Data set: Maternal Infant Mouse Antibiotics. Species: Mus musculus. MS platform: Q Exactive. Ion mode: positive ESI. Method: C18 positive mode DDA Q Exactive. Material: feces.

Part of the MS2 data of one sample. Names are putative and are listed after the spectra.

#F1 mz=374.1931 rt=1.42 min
86.0603=7 (C4H8NO+)
86.0967=100 (C5H12N+)
87.0999=6
105.0337=7 (C7H5O+)
132.0658=80 (C5H10NO3+)
133.0690=7
163.0755=11 (C10H11O2+)
243.1346=17 (C11H19N2O4+)
245.1499=14 (C11H21N2O4+)
248.8654=4
#F2 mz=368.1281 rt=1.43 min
106.0653=65 (C7H8N+)
147.0919=26 (C9H11N2+)
160.0429=34 (C6H10NO2S+)
162.0552=100 (C9H8NO2+)
174.0587=30 (C7H12NO2S+)
175.0867=28 (C10H11N2O+)
189.0694=21
208.0607=42 (C10H10NO4+)
307.1115=26 (C15H19N2O3S+)
324.1379=29 (C15H22N3O3S+)
#F3 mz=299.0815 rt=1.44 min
61.0112=91 (C2H5S+)
69.0340=9 (C4H5O+)
75.0267=47 (C3H7S+)
97.0286=67 (C5H5O2+)
103.0214=13 (C4H7OS+)
137.0461=21 (C5H5N4O+ (*n1cnc2c(=O)nc[nH]c21))
145.0320=88 (C6H9O2S+)
146.0355=7
163.0426=100 (C6H11O3S+ (*C1OC(CSC)C(O)C1O))
164.0461=8

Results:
F1 (374.1931): Likely formula C16H27N3O7 ([M+H]+, ion C16H28N3O7+).
F2 (368.1281): Likely formula C16H21N3O5S ([M+H]+, ion C16H22N3O5S+).
Candidates for C16H21N3O5S [M+H]+, with the chance of each: 48% CC1(C)SC(C(NC(=O)C(N)c2ccccc2)C(=O)O)NC1C(=O)O | 52% none of these
F3 (299.0815): [M+H]+ of 5'-Methylthioinosine (C11H14N4O4S); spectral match. CSCC1OC(n2cnc3c(=O)nc[nH]c32)C(O)C1O
